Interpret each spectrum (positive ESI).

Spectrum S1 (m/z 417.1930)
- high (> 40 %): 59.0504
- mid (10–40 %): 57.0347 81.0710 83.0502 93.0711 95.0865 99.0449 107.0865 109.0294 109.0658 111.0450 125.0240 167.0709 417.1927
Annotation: Composition C23H29O7+; not identified further. Confidence 1.00. Observed at 503 s.
Assigned peaks: 57.0347 C3H5O+; 59.0504 C3H7O+; 81.0710 C6H9+; 83.0502 C5H7O+; 93.0711 C7H9+; 95.0865 C7H11+; 99.0449 C5H7O2+; 107.0865 C8H11+; 109.0294 C6H5O2+; 109.0658 C7H9O+; 111.0450 C6H7O2+; 125.0240 C6H5O3+; 167.0709 C9H11O3+; 417.1927 C23H29O7+ (precursor)

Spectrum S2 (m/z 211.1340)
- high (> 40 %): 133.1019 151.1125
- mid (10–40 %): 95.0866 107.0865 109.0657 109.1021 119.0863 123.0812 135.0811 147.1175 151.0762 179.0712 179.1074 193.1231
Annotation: Likely formula C12H18O3 ([M+H]+, ion C12H19O3+). Confidence 0.92. Observed at 491 s.
Candidates for C12H18O3 [M+H]+, with the chance of each: Jasmonic acid, CCC=CCC1C(=O)CCC1CC(=O)O 32%; not listed 68%
Assigned peaks: 95.0866 C7H11+ (C5H8O3 lost); 107.0865 C8H11+ (C4H8O3 lost); 109.0657 C7H9O+ (C5H10O2 lost); 109.1021 C8H13+ (C4H6O3 lost); 119.0863 C9H11+ (C3H8O3 lost); 147.1175 C11H15+ (CH2O2 + H2O lost); 151.0762 C9H11O2+ (C3H8O lost); 151.1125 C10H15O+ (C2H4O2 lost); 179.1074 C11H15O2+ (CH4O lost); 193.1231 C12H17O2+ (H2O lost)

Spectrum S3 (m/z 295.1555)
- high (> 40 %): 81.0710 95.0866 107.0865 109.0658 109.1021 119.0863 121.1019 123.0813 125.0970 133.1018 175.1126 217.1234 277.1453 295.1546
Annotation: Likely formula C16H22O5 ([M+H]+, ion C16H23O5+). Confidence 0.88. Observed at 508 s.
Assigned peaks: 81.0710 C6H9+; 95.0866 C7H11+; 107.0865 C8H11+ (C8H12O5 lost); 109.0658 C7H9O+ (C9H14O4 lost); 109.1021 C8H13+ (C8H10O5 lost); 119.0863 C9H11+ (C7H12O5 lost); 125.0970 C8H13O+ (C8H10O4 lost); 175.1126 C12H15O+ (C4H8O4 lost); 217.1234 C14H17O2+ (C2H6O3 lost); 277.1453 C16H21O4+ (H2O lost); 295.1546 C16H23O5+ (precursor)

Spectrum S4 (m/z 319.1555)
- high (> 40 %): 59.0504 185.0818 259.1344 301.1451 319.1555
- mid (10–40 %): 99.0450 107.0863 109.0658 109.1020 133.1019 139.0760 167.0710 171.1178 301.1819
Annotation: Composition C18H23O5+; not identified further. Confidence 0.99. Observed at 511 s.
Assigned peaks: 59.0504 C3H7O+; 99.0450 C5H7O2+; 107.0863 C8H11+; 109.0658 C7H9O+; 109.1020 C8H13+; 139.0760 C8H11O2+ (C10H12O3 lost); 167.0710 C9H11O3+ (C9H12O2 lost); 171.1178 C13H15+ (C5H8O5 lost); 185.0818 C9H13O4+ (C9H10O lost); 259.1344 C16H19O3+ (C2H4O2 lost); 301.1451 C18H21O4+ (H2O lost); 319.1555 C18H23O5+ (precursor)

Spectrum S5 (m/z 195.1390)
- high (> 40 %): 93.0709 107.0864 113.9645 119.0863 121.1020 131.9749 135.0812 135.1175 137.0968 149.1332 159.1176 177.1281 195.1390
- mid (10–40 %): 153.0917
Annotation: Likely formula C12H18O2 ([M+H]+, ion C12H19O2+). Confidence 0.91. Observed at 488 s.
Assigned peaks: 93.0709 C7H9+ (C5H10O2 lost); 107.0864 C8H11+ (C4H8O2 lost); 119.0863 C9H11+ (C3H8O2 lost); 135.1175 C10H15+ (C2H4O2 lost); 137.0968 C9H13O+ (C3H6O lost); 149.1332 C11H17+ (CH2O2 lost); 153.0917 C9H13O2+ (C3H6 lost); 159.1176 C12H15+ (2 H2O lost); 177.1281 C12H17O+ (H2O lost); 195.1390 C12H19O2+ (precursor)

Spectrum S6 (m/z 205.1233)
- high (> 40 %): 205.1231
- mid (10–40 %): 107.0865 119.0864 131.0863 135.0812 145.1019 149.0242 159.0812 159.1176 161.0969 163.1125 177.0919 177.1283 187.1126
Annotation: Composition C13H17O2+; not identified further. Confidence 1.00. Observed at 496 s.
Assigned peaks: 107.0865 C8H11+ (C5H6O2 lost); 119.0864 C9H11+ (C4H6O2 lost); 131.0863 C10H11+ (C3H6O2 lost); 145.1019 C11H13+ (C2H4O2 lost); 159.0812 C11H11O+ (C2H6O lost); 159.1176 C12H15+ (CH2O2 lost); 161.0969 C11H13O+ (C2H4O lost); 163.1125 C11H15O+ (C2H2O lost); 177.0919 C11H13O2+ (C2H4 lost); 177.1283 C12H17O+ (CO lost); 187.1126 C13H15O+ (H2O lost); 205.1231 C13H17O2+ (precursor)

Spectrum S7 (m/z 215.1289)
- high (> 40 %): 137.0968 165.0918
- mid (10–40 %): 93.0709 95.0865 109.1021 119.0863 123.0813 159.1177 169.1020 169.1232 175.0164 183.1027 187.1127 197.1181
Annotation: Likely formula C11H18O4 ([M+H]+, ion C11H19O4+). Confidence 0.93. Observed at 492 s.
Assigned peaks: 93.0709 C7H9+ (C4H10O4 lost); 95.0865 C7H11+ (C4H8O4 lost); 109.1021 C8H13+ (C3H6O4 lost); 119.0863 C9H11+ (C2H8O4 lost); 137.0968 C9H13O+ (C2H6O3 lost); 165.0918 C10H13O2+ (CH6O2 lost); 169.1232 C10H17O2+ (CH2O2 lost); 183.1027 C10H15O3+ (CH4O lost); 197.1181 C11H17O3+ (H2O lost)

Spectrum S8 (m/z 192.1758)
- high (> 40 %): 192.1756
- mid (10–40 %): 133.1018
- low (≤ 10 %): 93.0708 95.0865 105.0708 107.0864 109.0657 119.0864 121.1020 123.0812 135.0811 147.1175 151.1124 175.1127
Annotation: Composition C13H22N+; not identified further. Confidence 0.99. Observed at 510 s.
Assigned peaks: 93.0708 C7H9+ (C6H13N lost); 95.0865 C7H11+ (C6H11N lost); 105.0708 C8H9+ (C5H13N lost); 107.0864 C8H11+ (C5H11N lost); 119.0864 C9H11+ (C4H11N lost); 147.1175 C11H15+ (C2H7N lost); 192.1756 C13H22N+ (precursor)

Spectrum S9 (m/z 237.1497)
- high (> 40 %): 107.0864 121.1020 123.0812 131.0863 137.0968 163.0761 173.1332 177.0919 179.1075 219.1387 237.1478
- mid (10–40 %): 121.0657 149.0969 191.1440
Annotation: No annotation. Observed at 503 s.

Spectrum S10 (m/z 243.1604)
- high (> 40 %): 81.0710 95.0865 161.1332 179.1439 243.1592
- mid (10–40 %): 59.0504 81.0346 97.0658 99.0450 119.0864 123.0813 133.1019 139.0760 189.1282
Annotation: Likely formula C13H22O4 ([M+H]+, ion C13H23O4+). Confidence 0.95. Observed at 504 s.
Assigned peaks: 59.0504 C3H7O+ (C10H16O3 lost); 81.0346 C5H5O+ (C8H18O3 lost); 81.0710 C6H9+ (C7H14O4 lost); 95.0865 C7H11+ (C6H12O4 lost); 97.0658 C6H9O+ (C7H14O3 lost); 99.0450 C5H7O2+ (C8H16O2 lost); 119.0864 C9H11+ (C4H12O4 lost); 139.0760 C8H11O2+ (C5H12O2 lost); 161.1332 C12H17+ (CH6O4 lost); 179.1439 C12H19O+ (CH2O2 + H2O lost); 189.1282 C13H17O+ (3 H2O lost); 243.1592 C13H23O4+ (precursor)

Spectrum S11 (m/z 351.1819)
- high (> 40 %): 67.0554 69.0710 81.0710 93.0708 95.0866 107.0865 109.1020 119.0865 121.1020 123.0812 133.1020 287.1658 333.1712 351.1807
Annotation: Best ion formula, uncertain: C19H27O6+. Confidence 0.82. Observed at 507 s.
Assigned peaks: 67.0554 C5H7+; 69.0710 C5H9+; 81.0710 C6H9+; 93.0708 C7H9+; 95.0866 C7H11+; 107.0865 C8H11+; 109.1020 C8H13+; 119.0865 C9H11+; 287.1658 C18H23O3+ (CH2O2 + H2O lost); 333.1712 C19H25O5+ (H2O lost); 351.1807 C19H27O6+ (precursor)

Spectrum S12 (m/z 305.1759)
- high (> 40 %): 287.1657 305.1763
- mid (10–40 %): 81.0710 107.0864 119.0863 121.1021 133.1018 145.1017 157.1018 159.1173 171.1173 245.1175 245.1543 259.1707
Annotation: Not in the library, but it fragments like parthenolide (C=C1C(=O)OC2C1CCC(C)=CCCC1(C)OC21) offset by +56.0262 = +C3H4O. Likely C18H24O4, observed as [M+H]+. The link is tentative. Observed at 502 s.
Assigned peaks: 81.0710 C6H9+; 107.0864 C8H11+ (C10H14O4 lost); 119.0863 C9H11+ (C9H14O4 lost); 145.1017 C11H13+ (C7H12O4 lost); 157.1018 C12H13+ (C6H12O4 lost); 159.1173 C12H15+ (C6H10O4 lost); 171.1173 C13H15+ (C5H10O4 lost); 245.1175 C15H17O3+ (C3H8O lost); 245.1543 C16H21O2+ (C2H4O2 lost); 259.1707 C17H23O2+ (CH2O2 lost); 287.1657 C18H23O3+ (H2O lost); 305.1763 C18H25O4+ (precursor)

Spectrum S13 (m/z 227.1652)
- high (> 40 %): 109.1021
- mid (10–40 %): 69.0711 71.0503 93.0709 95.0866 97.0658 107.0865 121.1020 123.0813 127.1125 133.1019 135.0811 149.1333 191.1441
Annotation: Likely formula C13H22O3 ([M+H]+, ion C13H23O3+). Confidence 0.88. Observed at 497 s.
Assigned peaks: 69.0711 C5H9+ (C8H14O3 lost); 71.0503 C4H7O+ (C9H16O2 lost); 93.0709 C7H9+ (C6H14O3 lost); 95.0866 C7H11+ (C6H12O3 lost); 97.0658 C6H9O+ (C7H14O2 lost); 107.0865 C8H11+ (C5H12O3 lost); 109.1021 C8H13+ (C5H10O3 lost); 127.1125 C8H15O+ (C5H8O2 lost); 149.1333 C11H17+ (C2H6O3 lost); 191.1441 C13H19O+ (2 H2O lost)

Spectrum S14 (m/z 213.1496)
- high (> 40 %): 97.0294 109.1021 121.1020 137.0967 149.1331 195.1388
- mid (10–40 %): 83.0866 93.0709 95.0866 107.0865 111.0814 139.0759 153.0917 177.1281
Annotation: Likely formula C12H20O3 ([M+H]+, ion C12H21O3+). Confidence 0.89. Observed at 509 s.
Assigned peaks: 83.0866 C6H11+ (C6H10O3 lost); 93.0709 C7H9+ (C5H12O3 lost); 95.0866 C7H11+ (C5H10O3 lost); 97.0294 C5H5O2+ (C7H16O lost); 107.0865 C8H11+ (C4H10O3 lost); 109.1021 C8H13+ (C4H8O3 lost); 111.0814 C7H11O+ (C5H10O2 lost); 137.0967 C9H13O+ (C3H8O2 lost); 139.0759 C8H11O2+ (C4H10O lost); 149.1331 C11H17+ (CH2O2 + H2O lost); 153.0917 C9H13O2+ (C3H8O lost); 177.1281 C12H17O+ (2 H2O lost); 195.1388 C12H19O2+ (H2O lost)

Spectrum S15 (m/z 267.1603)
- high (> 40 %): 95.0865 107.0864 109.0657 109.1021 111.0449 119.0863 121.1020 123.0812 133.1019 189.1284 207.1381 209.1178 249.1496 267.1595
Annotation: Likely formula C15H22O4 ([M+H]+, ion C15H23O4+). Confidence 0.76. Observed at 496 s.
Assigned peaks: 95.0865 C7H11+ (C8H12O4 lost); 107.0864 C8H11+ (C7H12O4 lost); 109.0657 C7H9O+ (C8H14O3 lost); 109.1021 C8H13+ (C7H10O4 lost); 111.0449 C6H7O2+ (C9H16O2 lost); 119.0863 C9H11+ (C6H12O4 lost); 189.1284 C13H17O+ (C2H6O3 lost); 209.1178 C12H17O3+ (C3H6O lost); 249.1496 C15H21O3+ (H2O lost); 267.1595 C15H23O4+ (precursor)

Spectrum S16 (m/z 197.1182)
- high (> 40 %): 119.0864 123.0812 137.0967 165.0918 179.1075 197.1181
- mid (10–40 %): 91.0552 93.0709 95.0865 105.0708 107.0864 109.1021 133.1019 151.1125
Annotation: Level 3: related to the [M+H]+ ion of Methyl jasmonate, CCC=CCC1C(=O)CCC1CC(=O)OC, with -C2H4 (-28.0313 Da). Formula C11H16O3, [M+H]+. The scaffold is a hypothesis. Observed at 488 s.
Assigned peaks: 91.0552 C7H7+ (C4H10O3 lost); 93.0709 C7H9+ (C4H8O3 lost); 95.0865 C7H11+ (C4H6O3 lost); 105.0708 C8H9+ (C3H8O3 lost); 107.0864 C8H11+ (C3H6O3 lost); 109.1021 C8H13+ (C3H4O3 lost); 119.0864 C9H11+ (C2H6O3 lost); 137.0967 C9H13O+ (C2H4O2 lost); 151.1125 C10H15O+ (CH2O2 lost); 165.0918 C10H13O2+ (CH4O lost); 179.1075 C11H15O2+ (H2O lost); 197.1181 C11H17O3+ (precursor)

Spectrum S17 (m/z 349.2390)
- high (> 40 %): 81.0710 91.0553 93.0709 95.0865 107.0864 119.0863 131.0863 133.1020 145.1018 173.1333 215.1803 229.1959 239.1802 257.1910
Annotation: Composition C21H33O4+; not identified further. Confidence 1.00. Observed at 512 s.
Assigned peaks: 81.0710 C6H9+; 91.0553 C7H7+; 93.0709 C7H9+; 95.0865 C7H11+; 107.0864 C8H11+; 119.0863 C9H11+; 131.0863 C10H11+; 145.1018 C11H13+; 173.1333 C13H17+ (C8H16O4 lost); 215.1803 C16H23+ (C5H10O4 lost); 229.1959 C17H25+ (C4H8O4 lost); 239.1802 C18H23+ (C3H10O4 lost); 257.1910 C18H25O+ (C3H8O3 lost)

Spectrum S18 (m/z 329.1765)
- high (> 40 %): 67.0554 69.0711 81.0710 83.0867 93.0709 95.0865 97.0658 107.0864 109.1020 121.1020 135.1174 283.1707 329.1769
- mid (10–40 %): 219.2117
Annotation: Composition C20H25O4+; not identified further. Confidence 1.00. Observed at 503 s.
Assigned peaks: 67.0554 C5H7+; 69.0711 C5H9+; 81.0710 C6H9+; 83.0867 C6H11+; 93.0709 C7H9+; 95.0865 C7H11+; 97.0658 C6H9O+; 107.0864 C8H11+; 109.1020 C8H13+; 135.1174 C10H15+ (C10H10O4 lost); 283.1707 C19H23O2+ (CH2O2 lost); 329.1769 C20H25O4+ (precursor)

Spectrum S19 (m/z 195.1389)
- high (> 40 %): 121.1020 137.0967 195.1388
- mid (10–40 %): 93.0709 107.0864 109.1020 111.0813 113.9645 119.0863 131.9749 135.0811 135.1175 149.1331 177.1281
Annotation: Composition C12H19O2+; not identified further. Confidence 1.00. Observed at 515 s.
Assigned peaks: 93.0709 C7H9+ (C5H10O2 lost); 107.0864 C8H11+ (C4H8O2 lost); 109.1020 C8H13+ (C4H6O2 lost); 111.0813 C7H11O+ (C5H8O lost); 119.0863 C9H11+ (C3H8O2 lost); 135.1175 C10H15+ (C2H4O2 lost); 137.0967 C9H13O+ (C3H6O lost); 149.1331 C11H17+ (CH2O2 lost); 177.1281 C12H17O+ (H2O lost); 195.1388 C12H19O2+ (precursor)

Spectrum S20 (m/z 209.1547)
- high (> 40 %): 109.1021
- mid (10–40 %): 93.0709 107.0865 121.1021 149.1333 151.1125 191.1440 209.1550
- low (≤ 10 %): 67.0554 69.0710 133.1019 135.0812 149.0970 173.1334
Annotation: Composition C13H21O2+; not identified further. Confidence 1.00. Observed at 504 s.
Assigned peaks: 67.0554 C5H7+ (C8H14O2 lost); 69.0710 C5H9+ (C8H12O2 lost); 93.0709 C7H9+ (C6H12O2 lost); 107.0865 C8H11+ (C5H10O2 lost); 109.1021 C8H13+ (C5H8O2 lost); 149.0970 C10H13O+ (C3H8O lost); 149.1333 C11H17+ (C2H4O2 lost); 151.1125 C10H15O+ (C3H6O lost); 173.1334 C13H17+ (2 H2O lost); 191.1440 C13H19O+ (H2O lost); 209.1550 C13H21O2+ (precursor)

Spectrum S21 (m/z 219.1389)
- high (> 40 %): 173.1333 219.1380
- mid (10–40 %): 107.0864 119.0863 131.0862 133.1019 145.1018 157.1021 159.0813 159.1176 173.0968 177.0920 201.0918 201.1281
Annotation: Composition C14H19O2+; not identified further. Confidence 1.00. Observed at 501 s.
Assigned peaks: 107.0864 C8H11+ (C6H8O2 lost); 119.0863 C9H11+ (C5H8O2 lost); 131.0862 C10H11+ (C4H8O2 lost); 145.1018 C11H13+ (C3H6O2 lost); 157.1021 C12H13+ (C2H6O2 lost); 159.0813 C11H11O+ (C3H8O lost); 159.1176 C12H15+ (C2H4O2 lost); 173.0968 C12H13O+ (C2H6O lost); 173.1333 C13H17+ (CH2O2 lost); 177.0920 C11H13O2+ (C3H6 lost); 201.1281 C14H17O+ (H2O lost); 219.1380 C14H19O2+ (precursor)

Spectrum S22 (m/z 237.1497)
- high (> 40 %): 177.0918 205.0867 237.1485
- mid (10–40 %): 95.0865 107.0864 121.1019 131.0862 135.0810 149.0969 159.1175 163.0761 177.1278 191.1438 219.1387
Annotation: Composition C14H21O3+; not identified further. Confidence 1.00. Observed at 488 s.
Assigned peaks: 95.0865 C7H11+ (C7H10O3 lost); 107.0864 C8H11+ (C6H10O3 lost); 131.0862 C10H11+ (C4H10O3 lost); 149.0969 C10H13O+ (C4H8O2 lost); 159.1175 C12H15+ (C2H6O3 lost); 163.0761 C10H11O2+ (C4H10O lost); 177.0918 C11H13O2+ (C3H8O lost); 177.1278 C12H17O+ (C2H4O2 lost); 191.1438 C13H19O+ (CH2O2 lost); 219.1387 C14H19O2+ (H2O lost); 237.1485 C14H21O3+ (precursor)

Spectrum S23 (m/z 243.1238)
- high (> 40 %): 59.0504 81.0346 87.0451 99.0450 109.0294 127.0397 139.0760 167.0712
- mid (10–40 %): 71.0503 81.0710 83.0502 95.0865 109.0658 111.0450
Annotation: Composition C12H19O5+; not identified further. Confidence 1.00. Observed at 513 s.
Candidates for C12H18O5 [M+H]+, with the chance of each: CC1(C)OC2CC3OC(C)(C)OC3C(=O)C2O1 10%; not listed 90%
Assigned peaks: 59.0504 C3H7O+ (C9H12O4 lost); 71.0503 C4H7O+ (C8H12O4 lost); 81.0346 C5H5O+ (C7H14O4 lost); 81.0710 C6H9+ (C6H10O5 lost); 83.0502 C5H7O+ (C7H12O4 lost); 87.0451 C4H7O2+ (C8H12O3 lost); 95.0865 C7H11+ (C5H8O5 lost); 99.0450 C5H7O2+ (C7H12O3 lost); 109.0294 C6H5O2+ (C6H14O3 lost); 109.0658 C7H9O+ (C5H10O4 lost); 111.0450 C6H7O2+ (C6H12O3 lost); 127.0397 C6H7O3+ (C6H12O2 lost); 139.0760 C8H11O2+ (C4H8O3 lost); 167.0712 C9H11O3+ (C3H8O2 lost)

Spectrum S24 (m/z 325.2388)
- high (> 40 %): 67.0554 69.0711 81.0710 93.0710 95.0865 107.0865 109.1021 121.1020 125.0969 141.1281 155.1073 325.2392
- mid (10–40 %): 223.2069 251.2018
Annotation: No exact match. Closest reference: MG 16:1 ([M+H-H2O]+ 311.2581), shifted by +13.9793 (+O -H2). That gives C19H33O4+. Treat the relationship as a lead only. Observed at 497 s.
Assigned peaks: 67.0554 C5H7+; 69.0711 C5H9+; 81.0710 C6H9+; 93.0710 C7H9+; 95.0865 C7H11+; 107.0865 C8H11+; 109.1021 C8H13+; 125.0969 C8H13O+; 141.1281 C9H17O+ (C10H16O3 lost); 155.1073 C9H15O2+ (C10H18O2 lost); 251.2018 C16H27O2+ (C3H6O2 lost); 325.2392 C19H33O4+ (precursor)

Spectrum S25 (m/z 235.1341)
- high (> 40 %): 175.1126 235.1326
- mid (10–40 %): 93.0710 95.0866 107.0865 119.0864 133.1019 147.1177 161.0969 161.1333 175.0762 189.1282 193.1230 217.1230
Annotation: No confident match or formula. Observed at 491 s.

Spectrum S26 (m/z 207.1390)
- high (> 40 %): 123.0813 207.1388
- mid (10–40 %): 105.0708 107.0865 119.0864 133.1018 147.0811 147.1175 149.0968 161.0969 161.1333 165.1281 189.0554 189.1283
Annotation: Composition C13H19O2+; not identified further. Confidence 1.00. Observed at 494 s.
Assigned peaks: 105.0708 C8H9+ (C5H10O2 lost); 107.0865 C8H11+ (C5H8O2 lost); 119.0864 C9H11+ (C4H8O2 lost); 147.0811 C10H11O+ (C3H8O lost); 147.1175 C11H15+ (C2H4O2 lost); 149.0968 C10H13O+ (C3H6O lost); 161.0969 C11H13O+ (C2H6O lost); 161.1333 C12H17+ (CH2O2 lost); 165.1281 C11H17O+ (C2H2O lost); 189.1283 C13H17O+ (H2O lost); 207.1388 C13H19O2+ (precursor)

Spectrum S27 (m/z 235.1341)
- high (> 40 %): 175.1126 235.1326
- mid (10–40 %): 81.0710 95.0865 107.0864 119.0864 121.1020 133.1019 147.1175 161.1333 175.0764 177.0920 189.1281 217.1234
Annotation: Not annotated. Observed at 505 s.

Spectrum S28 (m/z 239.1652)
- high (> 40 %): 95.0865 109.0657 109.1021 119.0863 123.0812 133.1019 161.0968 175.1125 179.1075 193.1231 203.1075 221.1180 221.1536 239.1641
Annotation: Composition C14H23O3+; not identified further. Confidence 0.99. Observed at 500 s.
Assigned peaks: 95.0865 C7H11+ (C7H12O3 lost); 109.0657 C7H9O+ (C7H14O2 lost); 109.1021 C8H13+ (C6H10O3 lost); 119.0863 C9H11+ (C5H12O3 lost); 161.0968 C11H13O+ (C3H10O2 lost); 175.1125 C12H15O+ (C2H8O2 lost); 179.1075 C11H15O2+ (C3H8O lost); 193.1231 C12H17O2+ (C2H6O lost); 239.1641 C14H23O3+ (precursor)

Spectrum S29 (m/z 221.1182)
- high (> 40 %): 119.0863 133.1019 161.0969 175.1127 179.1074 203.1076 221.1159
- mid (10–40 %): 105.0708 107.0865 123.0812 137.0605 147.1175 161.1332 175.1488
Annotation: No confident match or formula. Observed at 509 s.

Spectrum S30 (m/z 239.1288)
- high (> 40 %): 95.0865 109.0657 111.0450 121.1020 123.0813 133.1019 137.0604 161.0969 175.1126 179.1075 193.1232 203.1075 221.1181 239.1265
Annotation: Unassigned. Observed at 515 s.

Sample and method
Listed for the study as a whole: Synechococcus, environmental samples
Mass spectrometer: Q Exactive
Method: Pos mode, MS2
Study: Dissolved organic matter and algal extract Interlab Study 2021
Tags: Marine water, Phytoplankton
